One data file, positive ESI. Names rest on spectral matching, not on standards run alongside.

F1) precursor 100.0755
strong (>30%): 55.055 [C4H7+ (loss of CH3NO)] 57.070 [C4H9+ (loss of HNCO)] 83.049 [C5H7O+ (loss of NH3)] 100.076 [C5H10NO+ (precursor)]
medium (5-30%): 56.050 [C3H6N+ (loss of C2H4O)] 72.081 [C4H10N+ (loss of CO)] 82.065 [C5H8N+ (loss of H2O)] 83.085
weak (<5%): 72.044 [C3H6NO+ (loss of C2H4)] 83.013
ID: Composition C5H10NO+; not identified further. Retention time: 3.1 min.

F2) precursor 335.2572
strong (>30%): 67.054 [C5H7+] 81.070 [C6H9+] 93.070 [C7H9+] 95.085 [C7H11+] 335.257 [C21H35O3+ (precursor)]
medium (5-30%): 55.054 [C4H7+] 57.034 [C3H5O+] 69.070 [C5H9+] 79.054 [C6H7+] 91.054 [C7H7+] 105.070 [C8H9+] 107.085 [C8H11+] 109.101 [C8H13+] 119.085 [C9H11+] 121.101 [C9H13+] 123.117 [C9H15+] 131.085 [C10H11+] 133.101 [C10H13+] 135.117 [C10H15+]
weak (<5%): 83.085 [C6H11+] 147.117 [C11H15+] 149.132 [C11H17+]
ID: Composition C21H35O3+; not identified further. Retention time: 3.1 min.

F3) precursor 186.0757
strong (>30%): 84.044 [C4H6NO+] 85.028 [C4H5O2+] 114.055 [C5H8NO2+ (loss of C3H4O2)] 121.966 126.055 [C6H8NO2+ (loss of C2H4O2)] 140.070 [C7H10NO2+ (loss of CH2O2)] 144.982 186.076 [C8H12NO4+ (precursor)]
medium (5-30%): 60.045 [C2H6NO+] 62.929 70.065 [C4H8N+] 97.028 [C5H5O2+ (loss of C3H7NO2)] 98.060 [C5H8NO+ (loss of C3H4O3)] 103.956 112.076 [C6H10NO+ (loss of C2H2O3)] 115.954 122.060 [C7H8NO+ (loss of CH2O2 + H2O)] 138.055 [C7H8NO2+ (loss of CH4O2)] 140.143 144.066 [C6H10NO3+ (loss of C2H2O)] 145.028 168.065 [C8H10NO3+ (loss of H2O)]
ID: Tentative composition C8H12NO4+. Retention time: 3.1 min.

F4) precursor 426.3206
strong (>30%): 355.263 [C24H35O2+ (loss of H9NO3)] 373.273 [C24H37O3+ (loss of 2 H2O + NH3)]
medium (5-30%): 55.055 [C4H7+] 67.054 [C5H7+] 81.070 [C6H9+] 93.070 [C7H9+] 95.085 [C7H11+] 105.070 [C8H9+] 107.085 [C8H11+] 119.085 [C9H11+] 121.101 [C9H13+] 131.085 [C10H11+] 133.101 [C10H13+] 145.101 [C11H13+] 147.117 [C11H15+] 157.101 [C12H13+] 159.117 [C12H15+] 185.133 [C14H17+] 199.148 [C15H19+] 213.164 [C16H21+] 337.252 [C24H33O+ (loss of H11NO4)]
weak (<5%): 79.054 [C6H7+]
ID: Putatively cholic acid (C24H40O5, [M+NH4]+): CC(CCC(=O)O)C1CCC2C3C(O)CC4CC(O)CCC4(C)C3CC(O)C12C. Belongs to Lipids and lipid-like molecules > Steroids and steroid derivatives. Retention time: 3.1 min.

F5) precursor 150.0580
strong (>30%): 56.050 [C3H6N+ (loss of C2H6O2S)] 61.011 [C2H5S+ (loss of C3H7NO2)] 104.053 [C4H10NS+ (loss of CH2O2)] 133.032 [C5H9O2S+ (loss of NH3)]
medium (5-30%): 74.024 [C2H4NO2+ (loss of C3H8S)] 74.060 [C3H8NO+ (loss of C2H4OS)] 87.026 [C4H7S+ (loss of CH5NO2)] 102.055 [C4H8NO2+ (loss of CH4S)] 150.056 [C5H12NO2S+ (precursor)]
ID: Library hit: Methionine; C5H11NO2S; [M+H]+; CSCCC(N)C(=O)O. A positional isomer or stereoisomer could give the same spectrum. Compound class: Carboxylic acids and derivatives. Retention time: 3.1 min.

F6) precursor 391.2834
strong (>30%): 149.023 [C8H5O3+] 355.262 [C24H35O2+ (loss of 2 H2O)]
medium (5-30%): 57.070 [C4H9+] 67.054 [C5H7+] 71.085 [C5H11+] 81.070 [C6H9+] 93.070 [C7H9+] 95.085 [C7H11+] 105.070 [C8H9+] 107.085 [C8H11+] 109.101 [C8H13+] 119.085 [C9H11+] 121.101 [C9H13+] 133.101 [C10H13+] 145.101 [C11H13+] 147.117 [C11H15+] 159.117 [C12H15+] 167.034 [C8H7O4+] 277.216 [C18H29O2+] 337.252 [C24H33O+ (loss of 3 H2O)] 359.188 373.273 [C24H37O3+ (loss of H2O)]
ID: Composition C24H39O4+; not identified further. Likely class: Steroids and steroid derivatives. Retention time: 3.1 min.

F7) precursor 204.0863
strong (>30%): 60.045 [C2H6NO+] 84.044 [C4H6NO+] 96.044 [C5H6NO+] 97.028 [C5H5O2+] 114.055 [C5H8NO2+ (loss of C3H6O3)] 126.055 [C6H8NO2+ (loss of C2H6O3)] 204.086 [C8H14NO5+ (precursor)]
medium (5-30%): 56.050 [C3H6N+] 61.029 [C2H5O2+] 68.049 [C4H6N+] 69.034 [C4H5O+] 85.028 [C4H5O2+] 86.096 [C5H12N+] 98.060 [C5H8NO+] 99.044 [C5H7O2+] 110.060 [C6H8NO+ (loss of C2H6O4)] 127.039 [C6H7O3+ (loss of C2H7NO2)] 138.055 [C7H8NO2+ (loss of CH6O3)] 144.065 [C6H10NO3+ (loss of C2H4O2)] 145.050 [C6H9O4+ (loss of C2H5NO)] 168.065 [C8H10NO3+ (loss of 2 H2O)] 186.076 [C8H12NO4+ (loss of H2O)]
ID: Composition C8H14NO5+; not identified further. Likely class: Organooxygen compounds. Retention time: 3.2 min.

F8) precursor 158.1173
strong (>30%): 56.050 [C3H6N+] 70.065 [C4H8N+ (loss of C4H8O2)] 86.096 [C5H12N+ (loss of C3H4O2)] 112.076 [C6H10NO+ (loss of C2H6O)] 112.112 [C7H14N+ (loss of CH2O2)] 158.117 [C8H16NO2+ (precursor)]
medium (5-30%): 69.070 [C5H9+ (loss of C3H7NO2)] 84.044 [C4H6NO+ (loss of C4H10O)] 84.081 [C5H10N+ (loss of C3H6O2)] 95.049 [C6H7O+ (loss of C2H9NO)] 98.060 [C5H8NO+ (loss of C3H8O)] 102.055 [C4H8NO2+ (loss of C4H8)] 102.091 [C5H12NO+ (loss of C3H4O)] 116.070 [C5H10NO2+ (loss of C3H6)] 130.065 130.123 [C7H16NO+ (loss of CO)] 140.070
weak (<5%): 57.070 [C4H9+] 67.054 [C5H7+ (loss of C3H9NO2)] 69.034 [C4H5O+ (loss of C4H11NO)] 95.085 [C7H11+ (loss of CH5NO2)] 130.086 [C6H12NO2+ (loss of C2H4)]
ID: Likely formula C8H15NO2 ([M+H]+, ion C8H16NO2+). Retention time: 3.2 min.
Structure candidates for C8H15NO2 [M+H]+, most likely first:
- 13% 2-(ethenylamino)-4-methylpentanoic acid, C=CNC(CC(C)C)C(=O)O
- 4% 2-methyl-4-(2-methylpropyl)-1,3-oxazolidin-5-one, CC(C)CC1NC(C)OC1=O
- 83% other

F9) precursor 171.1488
strong (>30%): 72.044 [C3H6NO+ (loss of C6H13N)] 84.044 [C4H6NO+ (loss of C5H13N)] 89.071 [C3H9N2O+ (loss of C6H10)] 130.050 171.149 [C9H19N2O+ (precursor)]
medium (5-30%): 55.054 [C4H7+] 69.070 [C5H9+] 72.081 [C4H10N+ (loss of C5H9NO)] 83.085 [C6H11+ (loss of C3H8N2O)] 97.101 [C7H13+ (loss of C2H6N2O)]
weak (<5%): 79.054 [C6H7+ (loss of C3H12N2O)] 81.070 [C6H9+ (loss of C3H10N2O)] 97.065 [C6H9O+ (loss of C3H10N2)] 107.085 [C8H11+ (loss of CH8N2O)]
ID: Likely formula C9H18N2O ([M+H]+, ion C9H19N2O+). Retention time: 3.2 min.
Structure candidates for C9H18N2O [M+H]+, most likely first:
- 14% 3-Cyclohexyl-1,1-dimethylurea, CN(C)C(=O)NC1CCCCC1
- 86% other

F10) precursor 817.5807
strong (>30%): 355.262 [C24H35O2+] 373.273 [C24H37O3+]
medium (5-30%): 81.070 [C6H9+] 93.070 [C7H9+] 95.085 [C7H11+] 105.070 [C8H9+] 107.085 [C8H11+] 119.085 [C9H11+] 131.085 [C10H11+] 133.101 [C10H13+] 145.101 [C11H13+] 147.117 [C11H15+] 157.101 [C12H13+] 159.117 [C12H15+] 184.073 185.132 [C14H17+] 199.148 [C15H19+] 213.163 [C16H21+] 337.252 [C24H33O+]
weak (<5%): 121.101 [C9H13+] 171.117 [C13H15+] 245.153 [C16H21O2+]
ID: Composition C48H81O10+; not identified further. Likely class: Steroids and steroid derivatives. Retention time: 3.2 min.
Structure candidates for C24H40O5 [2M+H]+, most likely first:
- 30% cholic acid, CC(CCC(=O)O)C1CCC2C3C(O)CC4CC(O)CCC4(C)C3CC(O)C12C
- 70% other

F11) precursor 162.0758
strong (>30%): 84.044 [C4H6NO+ (loss of C2H6O3)] 116.070 [C5H10NO2+ (loss of CH2O2)]
medium (5-30%): 56.050 [C3H6N+] 102.055 [C4H8NO2+ from *CCC(N)C(=O)O] 116.049 130.050 [C5H8NO3+ (loss of CH4O)] 134.060 144.065 [C6H10NO3+ (loss of H2O)] 145.049 [C6H9O4+ (loss of NH3)] 162.076 [C6H12NO4+ (precursor)]
weak (<5%): 144.044
ID: Putatively Glutamic acid gamma methyl ester (C6H11NO4, [M+H]+): COC(=O)CCC(N)C(=O)O. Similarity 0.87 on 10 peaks. Retention time: 3.2 min.

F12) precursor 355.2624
strong (>30%): 355.262 [C24H35O2+ (precursor)]
medium (5-30%): 55.054 [C4H7+] 67.054 [C5H7+] 81.070 [C6H9+] 91.054 [C7H7+] 93.070 [C7H9+] 95.085 [C7H11+] 105.070 [C8H9+] 107.085 [C8H11+] 109.101 [C8H13+] 119.085 [C9H11+] 121.101 [C9H13+] 131.085 [C10H11+] 133.101 [C10H13+] 145.101 [C11H13+] 147.117 [C11H15+] 157.101 [C12H13+] 159.117 [C12H15+] 161.132 [C12H17+] 185.132 [C14H17+] 199.148 [C15H19+] 213.163 [C16H21+]
ID: Composition C24H35O2+; not identified further. Likely class: Steroids and steroid derivatives. Possibly formed in the source. Retention time: 3.2 min.

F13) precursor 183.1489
strong (>30%): 57.070 [C4H9+] 72.081 [C4H10N+] 100.076 [C5H10NO+ (loss of C5H9N)] 113.964
medium (5-30%): 55.055 [C4H7+] 56.942 72.937 83.049 [C5H7O+] 118.967 141.921 141.958 156.138 [C9H18NO+ (loss of HCN)]
weak (<5%): 69.034 [C4H5O+] 95.049 [C6H7O+ (loss of C4H12N2)] 141.983 154.990
ID: Composition C10H19N2O+; not identified further. Retention time: 3.2 min.

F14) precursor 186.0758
strong (>30%): 62.929 84.044 [C4H6NO+] 85.028 [C4H5O2+] 114.055 [C5H8NO2+ (loss of C3H4O2)] 121.966 126.055 [C6H8NO2+ (loss of C2H4O2)] 140.070 [C7H10NO2+ (loss of CH2O2)] 144.982 186.076 [C8H12NO4+ (precursor)]
medium (5-30%): 60.045 [C2H6NO+] 70.065 [C4H8N+] 97.028 [C5H5O2+ (loss of C3H7NO2)] 98.060 [C5H8NO+ (loss of C3H4O3)] 99.044 [C5H7O2+ (loss of C3H5NO2)] 103.955 112.075 [C6H10NO+ (loss of C2H2O3)] 115.954 122.060 [C7H8NO+ (loss of CH2O2 + H2O)] 138.055 [C7H8NO2+ (loss of CH4O2)] 140.143 144.065 [C6H10NO3+ (loss of C2H2O)] 168.065 [C8H10NO3+ (loss of H2O)]
ID: Composition C8H12NO4+; not identified further. Retention time: 3.2 min.

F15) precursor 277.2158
strong (>30%): 67.054 [C5H7+] 79.054 [C6H7+] 81.070 [C6H9+] 93.070 [C7H9+] 277.216 [C18H29O2+ (precursor)]
medium (5-30%): 55.054 [C4H7+] 57.070 [C4H9+] 69.070 [C5H9+] 70.065 91.054 [C7H7+] 95.049 [C6H7O+] 95.085 [C7H11+] 105.070 [C8H9+] 107.085 [C8H11+] 109.101 [C8H13+] 119.085 [C9H11+] 121.101 [C9H13+] 133.101 [C10H13+] 135.117 [C10H15+] 147.117 [C11H15+] 149.132 [C11H17+] 259.205 [C18H27O+ (loss of H2O)]
ID: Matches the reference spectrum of FA 18:4: C18H28O2, ion [M+H]+. (fatty acid). Retention time: 3.3 min.

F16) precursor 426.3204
strong (>30%): 355.263 [C24H35O2+ (loss of H9NO3)] 373.273 [C24H37O3+ (loss of 2 H2O + NH3)]
medium (5-30%): 81.070 [C6H9+] 93.070 [C7H9+] 95.085 [C7H11+] 105.070 [C8H9+] 107.085 [C8H11+] 119.085 [C9H11+] 131.085 [C10H11+] 133.101 [C10H13+] 145.101 [C11H13+] 147.117 [C11H15+] 157.101 [C12H13+] 159.117 [C12H15+] 185.132 [C14H17+] 199.148 [C15H19+] 213.164 [C16H21+] 337.252 [C24H33O+ (loss of H11NO4)]
weak (<5%): 55.054 [C4H7+] 67.054 [C5H7+] 109.101 [C8H13+] 245.153
ID: [M+NH4]+ of cholic acid (C24H40O5); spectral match. CC(CCC(=O)O)C1CCC2C3C(O)CC4CC(O)CCC4(C)C3CC(O)C12C. Belongs to Lipids and lipid-like molecules / Steroids and steroid derivatives. Retention time: 3.3 min.

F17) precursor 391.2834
strong (>30%): 149.023 [C8H5O3+] 355.262 [C24H35O2+ (loss of 2 H2O)]
medium (5-30%): 57.070 [C4H9+] 67.054 [C5H7+] 71.085 [C5H11+] 81.070 [C6H9+] 91.054 [C7H7+] 93.070 [C7H9+] 95.085 [C7H11+] 105.070 [C8H9+] 107.085 [C8H11+] 119.085 [C9H11+] 131.085 [C10H11+] 133.101 [C10H13+] 145.101 [C11H13+] 147.117 [C11H15+] 159.117 [C12H15+] 161.132 [C12H17+] 167.034 [C8H7O4+] 213.164 [C16H21+] 337.252 [C24H33O+ (loss of 3 H2O)] 373.273 [C24H37O3+ (loss of H2O)]
ID: Composition C24H39O4+; not identified further. Likely class: Steroids and steroid derivatives. Retention time: 3.3 min.

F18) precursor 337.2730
strong (>30%): 55.055 [C4H7+] 67.054 [C5H7+] 69.070 [C5H9+] 81.070 [C6H9+] 95.085 [C7H11+] 209.132 227.143 319.242 337.272 [C21H37O3+ (precursor)]
medium (5-30%): 57.034 [C3H5O+] 79.054 [C6H7+] 83.085 [C6H11+] 91.054 [C7H7+] 93.070 [C7H9+] 105.070 [C8H9+] 107.085 [C8H11+] 109.101 [C8H13+] 119.085 [C9H11+] 123.117 [C9H15+] 157.101 [C12H13+] 177.054 183.117 [C14H15+]
ID: Composition C21H37O3+; not identified further. Retention time: 3.3 min.

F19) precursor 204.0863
strong (>30%): 60.045 [C2H6NO+] 84.044 [C4H6NO+] 96.044 [C5H6NO+] 97.028 [C5H5O2+] 114.055 [C5H8NO2+ (loss of C3H6O3)] 126.055 [C6H8NO2+ (loss of C2H6O3)] 204.086 [C8H14NO5+ (precursor)]
medium (5-30%): 56.050 [C3H6N+] 61.029 [C2H5O2+] 68.050 [C4H6N+] 69.033 [C4H5O+] 85.028 [C4H5O2+] 86.096 [C5H12N+] 98.060 [C5H8NO+] 99.044 [C5H7O2+] 110.060 [C6H8NO+ (loss of C2H6O4)] 127.039 [C6H7O3+ (loss of C2H7NO2)] 138.055 [C7H8NO2+ (loss of CH6O3)] 144.065 [C6H10NO3+ (loss of C2H4O2)] 145.050 [C6H9O4+ (loss of C2H5NO)] 168.065 [C8H10NO3+ (loss of 2 H2O)] 186.076 [C8H12NO4+ (loss of H2O)]
ID: Composition C8H14NO5+; not identified further. Likely class: Organooxygen compounds. Retention time: 3.3 min.

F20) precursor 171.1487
strong (>30%): 72.044 [C3H6NO+ (loss of C6H13N)] 84.044 [C4H6NO+ (loss of C5H13N)] 89.071 [C3H9N2O+ (loss of C6H10)] 130.050 171.149 [C9H19N2O+ (precursor)]
medium (5-30%): 55.054 [C4H7+] 83.085 [C6H11+ (loss of C3H8N2O)]
weak (<5%): 69.070 [C5H9+] 72.081 [C4H10N+ (loss of C5H9NO)] 93.058 94.060 153.075
ID: Likely formula C9H18N2O ([M+H]+, ion C9H19N2O+). Retention time: 3.3 min.
Structure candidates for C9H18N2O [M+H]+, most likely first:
- 14% 3-Cyclohexyl-1,1-dimethylurea, CN(C)C(=O)NC1CCCCC1
- 86% other

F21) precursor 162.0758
strong (>30%): 84.044 [C4H6NO+ (loss of C2H6O3)] 116.070 [C5H10NO2+ (loss of CH2O2)]
medium (5-30%): 56.050 [C3H6N+] 102.055 [C4H8NO2+ from *CCC(N)C(=O)O] 116.049 130.050 [C5H8NO3+ (loss of CH4O)] 134.060 144.044 144.065 [C6H10NO3+ (loss of H2O)] 145.049 [C6H9O4+ (loss of NH3)] 162.076 [C6H12NO4+ (precursor)]
ID: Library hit: Glutamic acid gamma methyl ester; C6H11NO4; [M+H]+; COC(=O)CCC(N)C(=O)O. A positional isomer or stereoisomer could give the same spectrum. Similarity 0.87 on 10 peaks. Retention time: 3.4 min.

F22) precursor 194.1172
strong (>30%): 135.044 [C8H7O2+ (loss of C3H9N)] 194.117 [C11H16NO2+ (precursor)]
medium (5-30%): 58.065 [C3H8N+] 81.034 [C5H5O+] 91.054 [C7H7+] 98.060 [C5H8NO+ (loss of C6H8O)] 98.096 [C6H12N+ (loss of C5H4O2)] 107.049 [C7H7O+ (loss of C4H9NO)] 120.081 [C8H10N+ (loss of C3H6O2)] 146.096 [C10H12N+ (loss of CH4O2)] 148.076 [C9H10NO+ (loss of C2H6O)] 158.096 [C11H12N+ (loss of 2 H2O)] 166.086 [C9H12NO2+ (loss of C2H4)] 174.128 176.070
weak (<5%): 105.070 [C8H9+ (loss of C3H7NO2)] 106.065 [C7H8N+ (loss of C4H8O2)] 110.060 [C6H8NO+ (loss of C5H8O)] 134.060 [C8H8NO+ (loss of C3H8O)] 138.054 [C7H8NO2+ (loss of C4H8)] 148.112 [C10H14N+ (loss of CH2O2)] 152.070 [C8H10NO2+ (loss of C3H6)]
ID: Composition C11H16NO2+; not identified further. Retention time: 3.4 min.

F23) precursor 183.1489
strong (>30%): 72.081 [C4H10N+] 100.076 [C5H10NO+ (loss of C5H9N)] 113.964
medium (5-30%): 55.054 [C4H7+] 56.942 57.070 [C4H9+] 69.034 [C4H5O+] 72.937 81.070 [C6H9+] 83.049 [C5H7O+] 95.049 [C6H7O+ (loss of C4H12N2)] 118.967 123.044 131.974 141.959 141.983 154.990 156.138 [C9H18NO+ (loss of HCN)]
weak (<5%): 90.948 105.033 137.060
ID: Composition C10H19N2O+; not identified further. Retention time: 3.4 min.

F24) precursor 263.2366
strong (>30%): 67.054 [C5H7+] 81.070 [C6H9+] 95.085 [C7H11+] 109.101 [C8H13+] 245.226 [C18H29+ (loss of H2O)] 263.236 [C18H31O+ (precursor)]
medium (5-30%): 55.054 [C4H7+] 57.070 [C4H9+] 69.070 [C5H9+] 79.054 [C6H7+] 83.085 [C6H11+] 91.054 [C7H7+] 93.070 [C7H9+] 105.070 [C8H9+] 107.085 [C8H11+] 119.085 [C9H11+] 121.101 [C9H13+] 123.117 [C9H15+] 133.101 [C10H13+] 135.117 [C10H15+] 147.117 [C11H15+] 161.132 [C12H17+]
ID: Level 4: C18H31O+. Retention time: 3.5 min.

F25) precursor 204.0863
strong (>30%): 60.045 [C2H6NO+] 68.050 [C4H6N+] 84.044 [C4H6NO+] 96.044 [C5H6NO+] 97.028 [C5H5O2+] 114.055 [C5H8NO2+ (loss of C3H6O3)] 126.055 [C6H8NO2+ (loss of C2H6O3)] 204.086 [C8H14NO5+ (precursor)]
medium (5-30%): 56.050 [C3H6N+] 61.029 [C2H5O2+] 81.033 [C5H5O+] 85.028 [C4H5O2+] 86.096 [C5H12N+] 98.060 [C5H8NO+] 110.060 [C6H8NO+ (loss of C2H6O4)] 127.039 [C6H7O3+ (loss of C2H7NO2)] 138.055 [C7H8NO2+ (loss of CH6O3)] 144.065 [C6H10NO3+ (loss of C2H4O2)] 145.049 [C6H9O4+ (loss of C2H5NO)] 156.065 [C7H10NO3+ (loss of CH4O2)] 168.065 [C8H10NO3+ (loss of 2 H2O)] 186.076 [C8H12NO4+ (loss of H2O)]
ID: Composition C8H14NO5+; not identified further. Likely class: Organooxygen compounds. Retention time: 3.5 min.

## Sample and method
Species: Mus musculus
Acquired on: Q Exactive
Sample metadata: material: stomach tissue; method: C8 reverse phase, positive ESI, Q Exactive Plus, ddMS2
Data set: Mice GIMap Stomach Positive
